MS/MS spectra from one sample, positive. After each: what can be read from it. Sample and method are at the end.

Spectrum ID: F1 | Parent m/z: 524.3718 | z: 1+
184.0746 100
301.1401 23 <C11H26O7P+>
148.0043 21
104.1084 20
185.0766 11
245.0840 8
524.3650 8 <C26H55NO7P+ precursor>
302.1451 7
124.9978 6
521.3228 6
245.0527 6
107.9618 5
341.3024 4 <C21H41O3+>
142.9381 4
461.3331 4
301.0982 4
237.2216 4
329.2372 4
Result: Composition C26H55NO7P+; not identified further. Class: Glycerophospholipids. RT 407 s.

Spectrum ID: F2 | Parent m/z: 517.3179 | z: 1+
463.2854 100 <C27H43O4S+ loss of 3 H2O>
365.3192 37
383.3301 34
464.2889 28
213.1641 16 <C16H21+>
255.2105 16 <C19H27+>
227.1801 11 <C17H23+>
366.3226 10
384.3328 10
241.1947 10 <C18H25+>
199.1491 9 <C15H19+>
215.1790 9 <C16H23+>
147.1179 8 <C11H15+>
465.2893 8
159.1192 8 <C9H19S+>
145.1029 8
173.1329 7 <C13H17+>
161.1336 7 <C12H17+>
Result: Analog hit: 5beta-Cholestane-3alpha,7alpha,12alpha,26-tetrol | CC(CO)CCCC(C)C1CCC2C3C(O)CC4CC(O)CCC4(C)C3CC(O)C12C | [M+H]+ | delta +79.9568 | +O3S. 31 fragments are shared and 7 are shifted. So [M+H]+ of C27H48O7S. Treat the relationship as a lead only. RT 321 s.

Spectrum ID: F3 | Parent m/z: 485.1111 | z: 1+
485.1107 100 <C23H21F3N2NaO3S+ precursor>
319.1096 4
283.2454 3
483.3638 3
263.0446 2
375.1452 2 <C21H21FN2NaO2+>
283.0291 2
227.0367 2
325.2517 2
450.2321 2
375.1741 1
376.1828 1
299.0479 1
135.1123 1 <C5H15N2O2+>
201.1463 1
225.0479 1
301.0621 1
226.0540 1 <C10H12NO3S+>
Result: Composition C23H21F3N2NaO3S+; not identified further. Another ion of the same compound would help confirm this. RT 423 s.

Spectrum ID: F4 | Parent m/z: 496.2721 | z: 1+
126.0230 100 <C2H8NO3S+>
478.2596 54 <C26H40NO5S+ loss of H2O>
335.2318 49
197.1336 47 <C15H17+>
199.1482 46 <C15H19+>
213.1662 38 <C13H25S+>
159.1163 36 <C12H15+>
171.1185 36 <C10H19S+>
307.2418 34 <C23H31+>
253.1942 32
462.2664 32
353.2504 32 <C21H37O2S+>
227.1424 31 <C16H19O+>
225.1638 31 <C17H21+>
460.2435 27
211.1493 27 <C16H19+>
337.2483 25
208.0657 23
Result: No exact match. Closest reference: taurohyocholic acid, CC(CCC(=O)NCCS(=O)(=O)O)C1CCC2C3C(O)C(O)C4CC(O)CCC4(C)C3CCC12C ([M+H-H2O]+ 498.2884), shifted by -2.0157 (-H2). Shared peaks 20, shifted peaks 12. Ion formula C26H42NO6S+. The formula is firmer than the structure. RT 220 s.

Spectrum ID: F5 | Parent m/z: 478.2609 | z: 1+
126.0223 100 <C2H8NO3S+>
157.1022 98 <C12H13+>
335.2353 66 <C24H31O+>
209.1324 61 <C16H17+>
208.0633 49 <C7H14NO4S+>
223.1488 48 <C17H19+>
197.1342 43 <C12H21S+>
353.2483 38
159.1167 36 <C12H15+>
211.1510 32 <C13H23S+>
183.1155 31 <C14H15+>
145.1019 30 <C11H13+>
235.1493 29
227.1432 27 <C16H19O+>
460.2458 25
147.1159 24 <C11H15+>
199.1487 24 <C15H19+>
221.1320 23 <C17H17+>
Result: Composition C26H40NO5S+; not identified further. Class: Steroids and steroid derivatives. RT 176 s.

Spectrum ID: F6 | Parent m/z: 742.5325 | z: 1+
601.5154 100 <C39H69O4+>
184.0729 39 <C5H15NO4P+>
200.9536 38
602.5210 33
164.0124 19
263.2390 19
703.4603 18
265.2574 17
558.4896 14 <C36H64NO3+>
185.0665 12
301.1434 10 <C18H21O4+>
133.0996 10 <C10H13+>
226.9528 10
151.1489 9 <C11H19+>
247.2482 9
111.1196 9
313.2715 9 <C19H37O3+>
314.2889 9
Result: Composition C41H77NO8P+; not identified further. Class: Glycerophospholipids. RT 462 s.

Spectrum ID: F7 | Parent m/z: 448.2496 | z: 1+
281.2249 100 <C21H29+>
323.2347 53 <C23H31O+>
145.1031 49 <C8H17S+>
133.1026 35
199.1486 26 <C15H19+>
126.0250 26
159.1168 24 <C12H15+>
143.0863 17 <C11H11+>
282.2278 17
121.1044 17
279.2103 16 <C21H27+>
185.1328 16 <C14H17+>
324.2329 16
305.2187 14
131.0889 13 <C7H15S+>
135.1181 12
448.2555 12 <C25H38NO4S+ precursor>
213.1618 11 <C16H21+>
Result: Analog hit: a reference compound | CC(CC(=O)NCCS(=O)(=O)O)C1CCC2C3C(O)CC4CC(O)CCC4(C)C3CCC12C | [M+H-2H2O]+ | delta -2.0157 | -H2. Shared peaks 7, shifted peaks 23. Ion formula C25H38NO4S+. Treat the relationship as a lead only. RT 178 s.

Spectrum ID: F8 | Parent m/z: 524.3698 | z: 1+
184.0725 100 <C5H15NO4P+>
301.1397 24 <C11H26O7P+>
148.0003 12
104.1100 11
185.0773 9
245.0786 9
521.3185 5
150.0153 5
184.0200 4
351.2867 4
462.3288 4
522.3635 4
361.2268 4
240.0865 4
105.0682 3
124.9881 3
109.0630 3
152.9779 3
Result: Composition C26H55NO7P+; not identified further. Class: Glycerophospholipids. RT 405 s.

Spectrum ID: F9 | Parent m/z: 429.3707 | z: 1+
165.0918 100 <C10H13O2+>
205.1221 23 <C13H17O2+>
219.1382 18 <C14H19O2+>
177.0930 17
191.1084 15
175.1128 13 <C12H15O+>
149.0979 11
158.9668 10
163.1133 10
166.0943 8
163.0787 6
177.1269 6 <C12H17O+>
226.9490 5
137.1038 4
151.0748 4 <C9H11O2+>
303.2294 4 <C20H31O2+>
164.1161 4
261.1847 4
Result: Composition C29H49O2+; not identified further. Class: Prenol lipids. RT 530 s.
Structure candidates for C29H48O2 [M+H]+, most likely first: Cc1c(C)c2c(c(C)c1O)CCC(C)(C=CCC(C)CCCC(C)CCCC(C)C)O2 (0.26) | not listed (0.74)

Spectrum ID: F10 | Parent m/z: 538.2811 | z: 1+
502.2570 100
148.0053 96 <C4H6NO3S+>
520.2684 38 <C26H43NNaO6S+ loss of H2O>
503.2632 29
484.2497 21
126.0229 14 <C2H8NO3S+>
395.2585 14
536.2378 13
159.1180 11
521.2711 10
504.2642 9
213.1672 8 <C13H25S+>
518.2307 8
147.1201 7 <C8H19S+>
253.1947 7
255.2096 7
197.1329 7
250.1075 7 <C13H16NO4+>
Result: Composition C26H45NNaO7S+; not identified further. Class: Steroids and steroid derivatives. RT 259 s.

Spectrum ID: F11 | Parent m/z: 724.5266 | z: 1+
361.2756 100
184.0746 83
542.4866 49
666.4851 28 <C38H69NO6P+ loss of C3H6O>
97.0680 28
266.2856 26 <C18H36N+>
362.2662 26
105.0741 23
543.5045 20
109.1035 19
146.9883 19
364.2572 18
203.1841 17
279.2644 14
667.4992 14 <C39H72O6P+ loss of C2H3NO>
365.2784 12 <C19H42O4P+>
226.9339 11
583.5280 9
Result: Composition C41H75NO7P+; not identified further. Class: Glycerophospholipids. RT 459 s.

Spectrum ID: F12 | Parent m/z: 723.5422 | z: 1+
184.0739 100
540.4739 23
664.4642 13 <C36H68NNaO6P+ loss of C3H9N>
185.0762 9
541.4726 9
146.9850 9 <C4H4O4P+>
361.2721 7
665.4620 5 <C35H67N2NaO6P+ loss of C4H10>
723.5500 5
542.4808 5
Result: Composition C39H77N2NaO6P+; not identified further. Class: Sphingolipids. RT 493 s.

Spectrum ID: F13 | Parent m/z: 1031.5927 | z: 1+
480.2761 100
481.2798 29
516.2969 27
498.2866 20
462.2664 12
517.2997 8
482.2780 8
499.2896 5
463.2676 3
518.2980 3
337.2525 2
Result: Composition C52H91N2O14S2+; not identified further. Class: Steroids and steroid derivatives. RT 259 s.
Structure candidates for C26H45NO7S [2M+H]+, most likely first: taurohyocholic acid, CC(CCC(=O)NCCS(=O)(=O)O)C1CCC2C3C(O)C(O)C4CC(O)CCC4(C)C3CCC12C (0.30) | Taurocholic acid, CC(CCC(=O)NCCS(=O)(=O)O)C1CCC2C3C(O)CC4CC(O)CCC4(C)C3CC(O)C12C (0.10) | not listed (0.60)

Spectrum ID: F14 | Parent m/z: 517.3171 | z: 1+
463.2867 100 <C27H43O4S+ loss of 3 H2O>
365.3193 46
480.2798 43
213.1629 38 <C16H21+>
255.2108 36 <C19H27+>
337.2505 34 <C24H33O+>
383.3278 30
464.2868 30
199.1512 28 <C12H23S+>
462.2683 27
227.1825 26 <C14H27S+>
215.1783 24 <C16H23+>
126.0241 22
159.1177 20 <C12H15+>
184.0760 20
161.1317 19 <C12H17+>
481.2835 18
309.2533 18
Result: C27H49O7S+; most likely C27H48O7S as [M+H]+. No structure assigned. Class: Steroids and steroid derivatives. RT 329 s.
Structure candidates for C27H48O7S [M+H]+, most likely first: CC(CCCC(C)C1CCC2C3C(O)CC4CC(O)CCC4(C)C3CC(O)C12C)COS(=O)(=O)O (in silico) (0.07) | CC(C)C(CCC(C)C1CCC2C3C(O)CC4CC(O)CCC4(C)C3CC(O)C12C)OS(=O)(=O)O (in silico) (0.03) | not listed (0.90)

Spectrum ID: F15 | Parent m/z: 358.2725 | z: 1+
281.2257 100 <C21H29+ loss of C2H7NO2>
323.2355 82 <C23H31O+ loss of H2O + NH3>
199.1475 39 <C15H19+>
340.2616 38 <C23H34NO+ loss of H2O>
173.1355 28
185.1325 27 <C14H17+>
187.1483 25 <C14H19+>
324.2411 24
213.1654 21
279.2113 20 <C21H27+ loss of C2H9NO2>
159.1177 19 <C12H15+>
282.2268 17
215.1444 17 <C15H19O+>
171.1173 16 <C13H15+>
229.1575 16 <C16H21O+>
147.1170 15 <C11H15+>
305.2256 14 <C23H29+ loss of 2 H2O + NH3>
295.2386 13
Result: C23H36NO2+; most likely C23H39NO4 as [M+H-2H2O]+. No structure assigned. RT 262 s.
Structure candidates for C23H39NO4 [M+H-2H2O]+, most likely first: CC(CC(N)=O)C1CCC2C3C(O)CC4CC(O)CCC4(C)C3CC(O)C12C (in silico) (0.21) | not listed (0.79)

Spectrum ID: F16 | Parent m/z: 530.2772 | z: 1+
126.0230 100 <C2H8NO3S+>
208.0643 99 <C7H14NO4S+>
333.2202 71 <C24H29O+>
351.2295 63 <C24H31O2+>
458.2362 24 <C26H36NO4S+ loss of H8O4>
187.1127 23 <C13H15O+>
476.2455 21 <C26H38NO5S+ loss of 3 H2O>
334.2233 20
159.1171 19 <C12H15+>
209.1332 19 <C16H17+>
195.1165 19 <C15H15+>
315.2117 19
189.1267 16 <C13H17O+>
145.1028 15
352.2321 15
175.1122 15 <C12H15O+>
157.1028 14
335.2370 14
Result: C26H44NO8S+; most likely C26H43NO8S as [M+H]+. No structure assigned. Class: Steroids and steroid derivatives. RT 183 s.
Structure candidates for C26H43NO8S [M+H]+, most likely first: CC(C=CC(=O)NCCS(=O)(=O)O)C1CCC2C3C(O)C(O)C4CC(O)CCC4(C)C3CC(O)C12C (0.10) | not listed (0.90)

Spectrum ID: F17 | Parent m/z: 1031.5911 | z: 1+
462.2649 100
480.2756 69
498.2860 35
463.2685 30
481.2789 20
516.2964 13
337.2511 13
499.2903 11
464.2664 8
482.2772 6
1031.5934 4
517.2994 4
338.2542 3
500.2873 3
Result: Composition C52H91N2O14S2+; not identified further. Class: Steroids and steroid derivatives. RT 226 s.

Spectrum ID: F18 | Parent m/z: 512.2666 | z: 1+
126.0230 100 <C2H8NO3S+>
208.0643 84 <C7H14NO4S+>
351.2287 59 <C24H31O2+>
333.2198 56 <C24H29O+>
209.1321 21 <C16H17+>
197.1316 21 <C15H17+>
458.2365 20
476.2455 20 <C26H38NO5S+ loss of 2 H2O>
159.1177 19 <C12H15+>
187.1134 18 <C10H19OS+>
145.1017 17 <C11H13+>
195.1178 17
157.1033 17 <C9H17S+>
315.2083 16
334.2238 15
227.1444 14
213.1285 14 <C15H17O+>
189.1258 13 <C13H17O+>
Result: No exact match. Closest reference: taurohyocholic acid, CC(CCC(=O)NCCS(=O)(=O)O)C1CCC2C3C(O)C(O)C4CC(O)CCC4(C)C3CCC12C ([M+H-H2O]+ 498.2884), shifted by +13.9793 (+O -H2). 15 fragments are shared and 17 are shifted. That gives C26H42NO7S+. The link is tentative. RT 182 s.

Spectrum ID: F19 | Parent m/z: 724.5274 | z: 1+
361.2719 100 <C23H37O3+>
184.0738 46 <C5H15NO4P+>
542.4928 44 <C36H64NO2+>
364.2619 39
146.9841 31 <C4H4O4P+>
362.2756 26
279.2701 25 <C19H35O+>
203.1792 24 <C15H23+>
266.2868 24
666.4760 23
544.5026 21
105.0729 17
361.2241 14
149.1375 14
135.1177 13 <C10H15+>
97.0714 12
667.4368 11
543.4584 11
Result: Composition C41H75NO7P+; not identified further. Class: Glycerophospholipids. RT 460 s.

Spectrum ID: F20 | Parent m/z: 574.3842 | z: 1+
184.0742 100
515.3112 82 <C25H49NaO7P+ loss of C3H9N>
146.9801 28
516.3138 24
104.1073 20 <C5H14NO+>
301.1358 19
149.0284 16
369.3450 14
125.0022 12
517.3251 10 <C25H51NaO7P+ loss of C3H7N>
126.0477 7
370.3321 7 <C22H44NO3+>
302.1602 7
158.9742 6
296.2611 6
296.2328 5
288.1944 5
199.1262 5
Result: Composition C28H58NNaO7P+; not identified further. Class: Glycerophospholipids. RT 419 s.

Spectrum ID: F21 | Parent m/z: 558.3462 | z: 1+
504.3136 100 <C29H46NO4S+ loss of 3 H2O>
379.3004 54
502.2998 39
126.0229 38 <C2H8NO3S+>
505.3134 34
253.1953 33 <C19H25+>
457.3269 29
159.1165 26 <C12H15+>
145.1014 26 <C11H13+>
213.1630 24 <C16H21+>
255.2098 23 <C19H27+>
241.1967 20
227.1794 20 <C17H23+>
281.2279 20
250.1094 19 <C10H20NO4S+>
458.3381 18
380.3022 17
199.1474 15 <C15H19+>
Result: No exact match. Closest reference: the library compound, CC(CCC(O)C(C)C(=O)NCCS(=O)(=O)O)C1CCC2C3C(O)CC4CC(O)CCC4(C)C3CC(O)C12C ([M+H]+ 574.3408), shifted by -15.9949 (-O). (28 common, 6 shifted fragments) Likely C29H51NO7S, observed as [M+H]+. The link is tentative. RT 295 s.

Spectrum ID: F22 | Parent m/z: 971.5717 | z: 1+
450.2669 100
468.2753 37
451.2690 34
486.2834 30
480.2784 28
487.2920 14
469.2809 12
325.2525 11 <C23H33O+>
452.2656 9
481.2823 7
462.2610 6 <C29H36NO4+>
498.2916 5
516.2925 5
470.2757 4
480.1997 4
482.2719 3
126.0277 3
468.1638 3
Result: Composition C50H87N2O12S2+; not identified further. Class: Steroids and steroid derivatives. RT 231 s.

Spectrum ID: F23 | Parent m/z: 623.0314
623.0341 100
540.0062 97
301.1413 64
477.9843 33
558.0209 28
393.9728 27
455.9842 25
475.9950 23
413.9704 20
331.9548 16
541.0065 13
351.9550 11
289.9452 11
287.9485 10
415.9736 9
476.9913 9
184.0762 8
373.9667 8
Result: No annotation. RT 420 s.

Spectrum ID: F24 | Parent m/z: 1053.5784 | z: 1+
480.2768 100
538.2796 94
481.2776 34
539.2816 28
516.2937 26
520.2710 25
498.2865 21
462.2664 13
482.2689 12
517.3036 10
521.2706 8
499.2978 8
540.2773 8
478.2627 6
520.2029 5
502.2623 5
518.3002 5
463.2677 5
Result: Composition C52H90N2NaO14S2+; not identified further. Class: Steroids and steroid derivatives. RT 248 s.
Structure candidates for C26H45NO7S [2M+Na]+, most likely first: Taurocholic acid, CC(CCC(=O)NCCS(=O)(=O)O)C1CCC2C3C(O)CC4CC(O)CCC4(C)C3CC(O)C12C (0.30) | CC(CCC(=O)NCCS(=O)(=O)O)C1C(O)CC2C3C(O)CC4CC(O)CCC4(C)C3CCC21C (0.05) | taurohyocholic acid, CC(CCC(=O)NCCS(=O)(=O)O)C1CCC2C3C(O)C(O)C4CC(O)CCC4(C)C3CCC12C (0.04) | not listed (0.61)

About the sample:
Source given for the study: animalia
Instrument: maXis
Preparation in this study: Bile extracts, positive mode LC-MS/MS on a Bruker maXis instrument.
Method: positive mode LC-MS/MS, maXis
Material: bile
Dataset: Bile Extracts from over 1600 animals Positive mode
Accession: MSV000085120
